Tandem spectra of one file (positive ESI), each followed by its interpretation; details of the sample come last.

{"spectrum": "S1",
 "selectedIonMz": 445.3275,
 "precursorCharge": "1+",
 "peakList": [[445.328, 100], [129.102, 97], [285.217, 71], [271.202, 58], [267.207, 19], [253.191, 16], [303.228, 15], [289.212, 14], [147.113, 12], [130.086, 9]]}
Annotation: C23H45N2O6+; most likely C23H44N2O6 as [M+H]+. No structure assigned. Likely class: Carboxylic acids and derivatives. Elutes at 311 s.
Fragment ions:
- 129.102: C6H13N2O+
- 130.086: C6H12NO2+
- 147.113: C6H15N2O2+
- 253.191: C14H25N2O2+
- 267.207: C15H27N2O2+
- 271.202: C14H27N2O3+
- 285.217: C15H29N2O3+
- 289.212: C14H29N2O4+
- 303.228: C15H31N2O4+
- 445.328: C23H45N2O6+ precursor

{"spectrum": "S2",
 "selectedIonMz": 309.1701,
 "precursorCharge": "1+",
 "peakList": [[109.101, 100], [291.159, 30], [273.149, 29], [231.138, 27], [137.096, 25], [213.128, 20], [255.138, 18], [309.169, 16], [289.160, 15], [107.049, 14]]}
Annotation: Ion formula C17H25O5+; adduct and structure open. Elutes at 322 s.
Fragment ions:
- 107.049: C7H7O+
- 109.101: C8H13+
- 137.096: C9H13O+
- 213.128: C15H17O+ (C2H8O4 lost)
- 231.138: C15H19O2+ (C2H6O3 lost)
- 255.138: C17H19O2+ (3 H2O lost)
- 273.149: C17H21O3+ (2 H2O lost)
- 291.159: C17H23O4+ (H2O lost)
- 309.169: C17H25O5+ precursor

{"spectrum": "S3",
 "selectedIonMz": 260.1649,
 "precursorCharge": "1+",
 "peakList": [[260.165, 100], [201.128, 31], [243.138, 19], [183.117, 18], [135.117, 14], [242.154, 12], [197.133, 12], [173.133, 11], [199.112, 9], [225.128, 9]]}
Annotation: Ion formula C16H22NO2+; adduct and structure open. Elutes at 323 s.
Fragment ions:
- 135.117: C10H15+
- 173.133: C13H17+ (C3H5NO2 lost)
- 183.117: C14H15+ (C2H7NO2 lost)
- 197.133: C15H17+ (CH5NO2 lost)
- 199.112: C14H15O+ (C2H7NO lost)
- 201.128: C14H17O+ (C2H5NO lost)
- 225.128: C16H17O+ (H2O + NH3 lost)
- 242.154: C16H20NO+ (H2O lost)
- 243.138: C16H19O2+ (NH3 lost)
- 260.165: C16H22NO2+ precursor

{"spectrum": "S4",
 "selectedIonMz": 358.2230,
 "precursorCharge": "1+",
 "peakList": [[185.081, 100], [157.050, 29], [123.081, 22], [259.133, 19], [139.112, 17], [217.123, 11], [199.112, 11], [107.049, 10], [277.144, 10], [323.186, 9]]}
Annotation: C18H32NO6+; most likely C18H28O6 as [M+NH4]+. No structure assigned. Elutes at 323 s.
Fragment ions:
- 107.049: C7H7O+
- 123.081: C8H11O+
- 139.112: C9H15O+
- 157.050: C7H9O4+
- 185.081: C9H13O4+
- 259.133: C16H19O3+ (C2H13NO3 lost)
- 277.144: C16H21O4+ (C2H11NO2 lost)
- 323.186: C18H27O5+ (H2O + NH3 lost)

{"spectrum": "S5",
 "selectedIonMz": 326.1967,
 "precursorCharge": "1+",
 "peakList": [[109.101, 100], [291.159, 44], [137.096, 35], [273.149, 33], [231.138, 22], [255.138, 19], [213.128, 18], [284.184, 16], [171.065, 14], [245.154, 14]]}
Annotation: Ion formula C17H28NO5+; adduct and structure open. Elutes at 323 s.
Fragment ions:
- 109.101: C8H13+
- 137.096: C9H13O+
- 171.065: C8H11O4+
- 213.128: C15H17O+
- 231.138: C15H19O2+ (C2H9NO3 lost)
- 245.154: C16H21O2+ (CH7NO3 lost)
- 255.138: C17H19O2+ (H9NO3 lost)
- 273.149: C17H21O3+ (2 H2O + NH3 lost)
- 291.159: C17H23O4+ (H2O + NH3 lost)

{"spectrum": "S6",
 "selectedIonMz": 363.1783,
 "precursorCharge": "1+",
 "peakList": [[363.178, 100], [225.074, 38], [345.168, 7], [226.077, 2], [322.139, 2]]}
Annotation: C18H28NaO6+; most likely C18H28O6 as [M+Na]+. No structure assigned. This ion alone may not settle the call. Elutes at 324 s.
Fragment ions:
- 225.074: C9H14NaO5+
- 345.168: C18H26NaO5+ (H2O lost)
- 363.178: C18H28NaO6+ precursor

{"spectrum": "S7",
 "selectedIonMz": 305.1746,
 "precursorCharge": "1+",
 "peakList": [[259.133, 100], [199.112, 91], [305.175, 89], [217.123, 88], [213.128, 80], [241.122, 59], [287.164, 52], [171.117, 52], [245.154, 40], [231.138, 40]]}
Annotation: Ion formula C18H25O4+; adduct and structure open. Elutes at 325 s.
Fragment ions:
- 171.117: C13H15+
- 199.112: C14H15O+
- 213.128: C15H17O+ (C3H8O3 lost)
- 217.123: C14H17O2+ (C4H8O2 lost)
- 231.138: C15H19O2+ (C3H6O2 lost)
- 241.122: C16H17O2+ (C2H8O2 lost)
- 245.154: C16H21O2+ (C2H4O2 lost)
- 259.133: C16H19O3+ (C2H6O lost)
- 287.164: C18H23O3+ (H2O lost)
- 305.175: C18H25O4+ precursor

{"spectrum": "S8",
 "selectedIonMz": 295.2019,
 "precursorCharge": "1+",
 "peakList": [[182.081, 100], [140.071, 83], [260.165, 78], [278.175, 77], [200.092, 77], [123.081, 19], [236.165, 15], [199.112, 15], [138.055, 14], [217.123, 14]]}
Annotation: C16H27N2O3+; most likely C16H23NO3 as [M+NH4]+. No structure assigned. Elutes at 328 s.
Fragment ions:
- 123.081: C8H11O+
- 138.055: C7H8NO2+
- 140.071: C7H10NO2+
- 182.081: C9H12NO3+
- 199.112: C14H15O+ (C2H12N2O2 lost)
- 217.123: C14H17O2+ (C2H10N2O lost)
- 236.165: C14H22NO2+ (C2H5NO lost)
- 260.165: C16H22NO2+ (H2O + NH3 lost)
- 278.175: C16H24NO3+ (NH3 lost)

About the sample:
Sample origin: Streptomyces sp.
MS platform: Q Exactive
Run details: medium: ISP-2 agar; extract: methanol; time: 14 days; material: culture extract; method: C18 reversed phase, positive mode DDA, Q Exactive
Dataset: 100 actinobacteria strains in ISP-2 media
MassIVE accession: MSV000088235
